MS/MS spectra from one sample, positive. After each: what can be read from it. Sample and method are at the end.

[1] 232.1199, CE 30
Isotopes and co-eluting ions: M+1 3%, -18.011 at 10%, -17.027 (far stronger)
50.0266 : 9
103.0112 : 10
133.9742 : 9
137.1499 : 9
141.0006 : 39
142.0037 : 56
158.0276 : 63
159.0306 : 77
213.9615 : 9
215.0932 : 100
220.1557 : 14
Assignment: Unassigned. Retention time: 4.6 min.

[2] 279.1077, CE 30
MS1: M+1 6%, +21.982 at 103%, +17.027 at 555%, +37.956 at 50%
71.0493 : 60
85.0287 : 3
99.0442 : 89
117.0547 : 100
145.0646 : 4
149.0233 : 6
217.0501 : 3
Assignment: C11H19O8+; most likely C11H18O8 as [M+H]+. No structure assigned. Estimated probability 0.97. Retention time: 4.6 min.
Possible structures for C11H18O8 [M+H]+ (probability): CC(=O)CCC(=O)OC1OC(CO)C(O)C(O)C1O (in silico) 0.09 | Tuliposide A, C=C(CCO)C(=O)OC1OC(CO)C(O)C(O)C1O 0.07 | other 0.84
Annotated peaks: 71.0493 C4H7O+ | 99.0442 C5H7O2+ | 117.0547 C5H9O3+ | 145.0646 C10H9O+ | 149.0233 C8H5O3+

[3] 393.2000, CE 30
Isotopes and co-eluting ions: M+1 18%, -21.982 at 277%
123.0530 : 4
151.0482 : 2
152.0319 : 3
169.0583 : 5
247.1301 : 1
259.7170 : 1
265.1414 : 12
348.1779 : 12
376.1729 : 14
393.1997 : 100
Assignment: C18H30N2NaO6+; most likely C18H30N2O6 as [M+Na]+. No structure assigned. Likely class: Carboxylic acids and derivatives. Estimated probability 0.99. Retention time: 4.6 min.
Annotated peaks: 123.0530 C4H8N2NaO+ | 151.0482 C5H8N2NaO2+ | 152.0319 C5H7NNaO3+ | 169.0583 C5H10N2NaO3+ | 265.1414 C13H22NaO4+ | 348.1779 C17H27NNaO5+ loss of CH3NO | 376.1729 C18H27NNaO6+ loss of NH3 | 393.1997 precursor

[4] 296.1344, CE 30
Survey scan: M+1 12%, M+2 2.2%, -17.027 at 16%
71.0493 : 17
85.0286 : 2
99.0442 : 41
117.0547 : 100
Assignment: Ion formula C11H22NO8+; adduct and structure open. Estimated probability 1.00. Retention time: 4.6 min.
Annotated peaks: 71.0493 C4H7O+ | 99.0442 C5H7O2+ | 117.0547 C5H9O3+

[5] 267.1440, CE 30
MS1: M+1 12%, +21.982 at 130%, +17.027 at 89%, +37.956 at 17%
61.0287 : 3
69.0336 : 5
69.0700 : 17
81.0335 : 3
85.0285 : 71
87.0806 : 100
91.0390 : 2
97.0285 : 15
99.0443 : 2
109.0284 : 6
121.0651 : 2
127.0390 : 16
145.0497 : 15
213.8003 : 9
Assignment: C11H23O7+; most likely C11H22O7 as [M+H]+. No structure assigned. Likely class: Fatty Acyls. Estimated probability 0.99. Retention time: 4.6 min.
Possible structures for C11H22O7 [M+H]+ (probability): 2-(hydroxymethyl)-6-(4-hydroxypentoxy)oxane-3,4,5-triol, CC(O)CCCOC1OC(CO)C(O)C(O)C1O 0.15 | CC(CCO)COC1OC(CO)C(O)C(O)C1O (in silico) 0.03 | other 0.82
Annotated peaks: 69.0336 C4H5O+ | 69.0700 C5H9+ | 85.0285 C4H5O2+ | 87.0806 C5H11O+ | 97.0285 C5H5O2+ | 109.0284 C6H5O2+ | 127.0390 C6H7O3+ | 145.0497 C6H9O4+

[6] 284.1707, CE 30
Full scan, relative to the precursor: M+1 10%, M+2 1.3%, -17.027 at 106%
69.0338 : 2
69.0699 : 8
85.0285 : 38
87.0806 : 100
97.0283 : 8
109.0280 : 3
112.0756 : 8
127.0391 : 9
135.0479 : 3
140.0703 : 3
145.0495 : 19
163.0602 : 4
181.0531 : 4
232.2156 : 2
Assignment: Ion formula C11H26NO7+; adduct and structure open. Likely class: Fatty Acyls. Estimated probability 1.00. Retention time: 4.6 min.
Annotated peaks: 69.0699 C5H9+ | 85.0285 C4H5O2+ | 87.0806 C5H11O+ | 97.0283 C5H5O2+ | 127.0391 C6H7O3+ | 145.0495 C6H9O4+

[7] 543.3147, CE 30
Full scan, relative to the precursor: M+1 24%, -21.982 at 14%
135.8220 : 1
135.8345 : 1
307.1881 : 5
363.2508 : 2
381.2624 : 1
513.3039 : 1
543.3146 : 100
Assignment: C26H48NaO10+; most likely C26H48O10 as [M+Na]+. No structure assigned. Estimated probability 0.97. Retention time: 4.6 min.
Annotated peaks: 307.1881 C16H28NaO4+ | 363.2508 C20H36NaO4+ | 381.2624 C20H38NaO5+ | 513.3039 C25H46NaO9+ loss of CH2O | 543.3146 precursor

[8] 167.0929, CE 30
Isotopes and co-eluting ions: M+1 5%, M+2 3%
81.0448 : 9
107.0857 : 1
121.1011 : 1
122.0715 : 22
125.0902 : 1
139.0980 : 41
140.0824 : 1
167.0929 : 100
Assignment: Ion formula C7H11N4O+; adduct and structure open. Estimated probability 1.00. Retention time: 4.6 min.
Annotated peaks: 81.0448 C4H5N2+ loss of C3H6N2O | 122.0715 C6H8N3+ loss of CH3NO | 139.0980 C6H11N4+ loss of CO | 167.0929 precursor

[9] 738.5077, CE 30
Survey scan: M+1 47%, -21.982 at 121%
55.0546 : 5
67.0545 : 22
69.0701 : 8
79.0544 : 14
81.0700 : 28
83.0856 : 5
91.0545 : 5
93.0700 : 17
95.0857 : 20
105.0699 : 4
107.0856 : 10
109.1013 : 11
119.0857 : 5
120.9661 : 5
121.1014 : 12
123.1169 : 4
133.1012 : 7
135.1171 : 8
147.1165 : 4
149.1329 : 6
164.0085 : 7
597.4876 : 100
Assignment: Ion formula C41H73NO8P+; adduct and structure open. Likely class: Glycerophospholipids. Estimated probability 1.00. Retention time: 4.7 min.
Annotated peaks: 55.0546 C4H7+ | 67.0545 C5H7+ | 69.0701 C5H9+ | 79.0544 C6H7+ | 81.0700 C6H9+ | 83.0856 C6H11+ | 91.0545 C7H7+ | 93.0700 C7H9+ | 95.0857 C7H11+ | 105.0699 C8H9+ | 107.0856 C8H11+ | 109.1013 C8H13+ | 119.0857 C9H11+ | 121.1014 C9H13+ | 123.1169 C9H15+ | 133.1012 C10H13+ | 135.1171 C10H15+ | 147.1165 C11H15+ | 149.1329 C11H17+ | 597.4876 C39H65O4+

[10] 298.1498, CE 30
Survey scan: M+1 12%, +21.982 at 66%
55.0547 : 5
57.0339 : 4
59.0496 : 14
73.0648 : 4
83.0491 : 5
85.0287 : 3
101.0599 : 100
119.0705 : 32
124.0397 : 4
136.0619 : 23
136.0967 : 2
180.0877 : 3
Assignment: C11H24NO8+; most likely C11H20O8 as [M+NH4]+. No structure assigned. Estimated probability 0.99. Retention time: 4.7 min.
Annotated peaks: 55.0547 C4H7+ | 59.0496 C3H7O+ | 83.0491 C5H7O+ | 101.0599 C5H9O2+ | 119.0705 C5H11O3+

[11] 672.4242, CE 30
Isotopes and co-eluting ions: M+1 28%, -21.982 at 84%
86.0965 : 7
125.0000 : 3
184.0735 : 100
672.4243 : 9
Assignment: Ion formula C35H63NO9P+; adduct and structure open. Likely class: Glycerophospholipids. Estimated probability 0.96. Retention time: 4.7 min.
Annotated peaks: 86.0965 C5H12N+ | 184.0735 C5H15NO4P+ | 672.4243 precursor

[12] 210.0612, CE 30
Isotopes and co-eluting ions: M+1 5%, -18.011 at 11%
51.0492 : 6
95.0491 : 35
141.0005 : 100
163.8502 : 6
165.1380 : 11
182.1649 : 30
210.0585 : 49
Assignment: No confident match or formula. Retention time: 4.7 min.

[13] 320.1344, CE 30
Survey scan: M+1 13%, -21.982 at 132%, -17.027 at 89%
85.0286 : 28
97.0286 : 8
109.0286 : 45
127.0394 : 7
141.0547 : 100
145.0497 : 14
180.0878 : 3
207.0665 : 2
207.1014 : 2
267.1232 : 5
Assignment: C13H22NO8+; most likely C13H18O8 as [M+NH4]+. No structure assigned. Likely class: Organooxygen compounds. Estimated probability 0.98. Retention time: 4.7 min.
Possible structures for C13H18O8 [M+NH4]+ (probability): Methoxybenzenediol + O-Hex, COc1cc(O)ccc1OC1OC(CO)C(O)C(O)C1O 0.26 | COc1cc(O)cc(OC2OC(CO)C(O)C(O)C2O)c1 0.13 | Tachioside, COc1cc(OC2OC(CO)C(O)C(O)C2O)ccc1O 0.12 | COc1ccc(O)c(OC2OC(CO)C(O)C(O)C2O)c1 0.07 | COc1c(O)cccc1OC1OC(CO)C(O)C(O)C1O 0.06 | other 0.36
Annotated peaks: 85.0286 C4H5O2+ | 97.0286 C5H5O2+ | 109.0286 C6H5O2+ | 127.0394 C6H7O3+ | 141.0547 C7H9O3+ | 145.0497 C6H9O4+

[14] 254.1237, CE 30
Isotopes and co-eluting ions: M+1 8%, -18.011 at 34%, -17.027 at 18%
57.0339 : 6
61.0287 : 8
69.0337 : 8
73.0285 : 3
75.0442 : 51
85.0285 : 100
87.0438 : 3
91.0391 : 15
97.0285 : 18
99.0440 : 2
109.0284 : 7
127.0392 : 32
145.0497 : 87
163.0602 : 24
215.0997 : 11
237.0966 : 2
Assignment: C9H20NO7+; most likely C9H16O7 as [M+NH4]+. No structure assigned. Estimated probability 0.99. Retention time: 4.7 min.
Possible structures for C9H16O7 [M+NH4]+ (probability): CC(=O)COC1OC(CO)C(O)C(O)C1O 0.14 | 2-(hydroxymethyl)-6-(oxiran-2-ylmethoxy)oxane-3,4,5-triol, OCC1OC(OCC2CO2)C(O)C(O)C1O 0.08 | COC1COC2C(O1)OC(CO)C(O)C2O 0.03 | other 0.75
Annotated peaks: 57.0339 C3H5O+ | 61.0287 C2H5O2+ | 69.0337 C4H5O+ | 75.0442 C3H7O2+ | 85.0285 C4H5O2+ | 91.0391 C3H7O3+ | 97.0285 C5H5O2+ | 109.0284 C6H5O2+ | 127.0392 C6H7O3+ | 145.0497 C6H9O4+ | 163.0602 C6H11O5+ loss of C3H9NO2

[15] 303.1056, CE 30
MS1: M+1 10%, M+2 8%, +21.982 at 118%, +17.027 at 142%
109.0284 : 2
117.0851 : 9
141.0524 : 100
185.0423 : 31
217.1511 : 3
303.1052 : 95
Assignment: C11H20NaO8+; most likely C11H20O8 as [M+Na]+. No structure assigned. Estimated probability 0.97. Retention time: 4.7 min.
Annotated peaks: 141.0524 C5H10NaO3+ | 185.0423 C6H10NaO5+ | 303.1052 precursor

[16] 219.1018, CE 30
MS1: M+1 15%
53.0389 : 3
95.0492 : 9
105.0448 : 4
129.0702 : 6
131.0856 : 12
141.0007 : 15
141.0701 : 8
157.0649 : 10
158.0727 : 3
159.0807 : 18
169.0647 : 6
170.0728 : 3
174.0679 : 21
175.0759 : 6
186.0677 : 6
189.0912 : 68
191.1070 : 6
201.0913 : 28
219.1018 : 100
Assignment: Ion formula C13H15O3+; adduct and structure open. Estimated probability 1.00. Retention time: 4.7 min.
Annotated peaks: 95.0492 C6H7O+ | 129.0702 C10H9+ loss of C3H6O3 | 131.0856 C10H11+ loss of C3H4O3 | 141.0701 C11H9+ loss of C2H6O3 | 157.0649 C11H9O+ loss of C2H6O2 | 159.0807 C11H11O+ loss of C2H4O2 | 169.0647 C12H9O+ loss of CH6O2 | 174.0679 C11H10O2+• | 175.0759 C11H11O2+ loss of C2H4O | 189.0912 C12H13O2+ loss of CH2O | 191.1070 C12H15O2+ loss of CO | 201.0913 C13H13O2+ loss of H2O | 219.1018 precursor

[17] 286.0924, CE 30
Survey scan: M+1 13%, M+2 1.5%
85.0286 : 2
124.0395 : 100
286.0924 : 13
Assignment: Ion formula C12H16NO7+; adduct and structure open. Estimated probability 1.00. Retention time: 4.7 min.
Possible structures (probability): N-Glucosylnicotinate, O=C(O)c1ccc[n+](C2OC(CO)C(O)C(O)C2O)c1 as [M]+ 0.15 | O=CC(O)C(O)C(O)C(O)COC(=O)c1ccncc1 as [M+H]+ 0.07 | Buchananine, O=C(OCC1OC(O)C(O)C(O)C1O)c1cccnc1 as [M+H]+ 0.04 | other 0.74
Annotated peaks: 124.0395 C6H6NO2+ | 286.0924 precursor

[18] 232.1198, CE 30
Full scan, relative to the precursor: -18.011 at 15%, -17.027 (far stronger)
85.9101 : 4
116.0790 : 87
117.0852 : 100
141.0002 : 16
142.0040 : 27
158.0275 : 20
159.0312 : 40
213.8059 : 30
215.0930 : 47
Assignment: Unassigned. Retention time: 4.7 min.

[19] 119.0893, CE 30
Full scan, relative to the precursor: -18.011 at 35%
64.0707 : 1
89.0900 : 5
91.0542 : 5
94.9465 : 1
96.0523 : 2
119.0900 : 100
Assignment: No confident match or formula. Retention time: 4.7 min.

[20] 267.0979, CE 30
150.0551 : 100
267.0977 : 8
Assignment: C12H15N2O5+; most likely C12H14N2O5 as [M+H]+. No structure assigned. Estimated probability 0.98. Retention time: 4.8 min.
Possible structures for C12H14N2O5 [M+H]+ (probability): O=C(O)CCC(=O)NC(Cc1ccncc1)C(=O)O (in silico) 0.16 | other 0.84
Annotated peaks: 150.0551 C8H8NO2+ | 267.0977 precursor

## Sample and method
Organism or sample type: Arabidopsis thaliana
Instrument: Thermo Q Exactive HF hybrid Orbitrap
Sample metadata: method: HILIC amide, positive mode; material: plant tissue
Title: Arabidopsis Nit1 knockout metabolomics
